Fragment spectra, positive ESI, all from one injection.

{"title": "S1", "selectedIonMz": 208.0600, "chargeState": "1+", "masses": [89.0380,92.0484,106.0647,107.0493,116.0493,117.0330,117.0535,133.0525,134.0598,135.0624,144.0440,145.0473,148.0405,162.0543,163.0582], "heights": [322,87,46,130,999,33,122,49,545,44,736,74,72,600,89], "assignment": ["C7H5+","C6H6N+","C7H8N+","C7H7O+","C8H6N+ loss of C2H4O4","","","","C8H8NO+ loss of C2H2O3","","C9H6NO+ loss of CH2O2 + H2O","","","C9H8NO2+ loss of CH2O2",""]}
ID: Ion C10H10NO4+, likely [M+H]+ of C10H9NO4; structure open. Class: Indoles and derivatives. Observed at 2.8 min.
Ranked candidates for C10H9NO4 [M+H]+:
- 2-(7-hydroxy-2-oxo-1,3-dihydroindol-3-yl)acetic acid, O=C(O)CC1C(=O)Nc2c(O)cccc21 0.14
- 2-(6-hydroxy-2-oxo-1,3-dihydroindol-3-yl)acetic acid, O=C(O)CC1C(=O)Nc2cc(O)ccc21 0.05
- 2-(5-hydroxy-2-oxo-1,3-dihydroindol-3-yl)acetic acid, O=C(O)CC1C(=O)Nc2ccc(O)cc21 (in silico) 0.03
- something else 0.78

{"title": "S2", "selectedIonMz": 427.1389, "chargeState": "1+", "masses": [97.0296,98.0595,110.0698,118.0340,136.0615,137.0632,144.0667,148.0385,150.0727,178.0771,186.0585,196.0636,212.1033,250.0751,425.2354], "heights": [134,90,31,42,999,66,482,53,34,30,49,39,30,50,39], "assignment": ["","C5H8NO+","","","C5H6N5+","","","C8H6NO2+","","","C8H12NO2S+","","","C10H12N5OS+",""]}
ID: Ion C16H23N6O6S+, likely [M+H]+ of C16H22N6O6S; structure open. Class: 5'-deoxyribonucleosides. Observed at 2.5 min.
Ranked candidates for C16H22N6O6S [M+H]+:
- CC(=O)NC(CCSCC1OC(n2cnc3c(N)ncnc32)C(O)C1O)C(=O)O (in silico) 0.21
- something else 0.79

{"title": "S3", "selectedIonMz": 308.1960, "chargeState": "1+", "masses": [84.0804,86.0987,96.0688,110.0693,120.0832,121.0726,124.0754,128.1082,136.1036,137.1065,138.1099,150.1178,164.1315,175.1236,176.0905,177.0980,179.0748,184.0792,191.1594,205.1687,221.1641,241.1397,248.1162,261.1552,262.1882,264.2047,266.1821,267.1928], "heights": [62,49,91,63,141,52,82,55,54,999,87,53,91,58,55,53,50,54,53,90,422,53,70,56,80,151,54,55], "assignment": ["C5H10N+","","","","","","C7H10NO+","","","C8H13N2+","","","","","","","","","","C13H21N2+","C13H21N2O+ loss of C3H5NO2","","","","","","",""]}
ID: Ion C16H26N3O3+, likely [M+H]+ of C16H25N3O3; structure open. Observed at 2.5 min.

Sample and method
Source: Mus musculus
Instrument: maXis
Background: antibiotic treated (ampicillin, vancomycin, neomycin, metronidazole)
Extract: methanol-water (7:3)
Treatment: gavage of Glycocholic acid
Material: colon
Method: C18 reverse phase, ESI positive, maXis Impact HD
Health: healthy
Title: Antibiotic Mice All Tissue
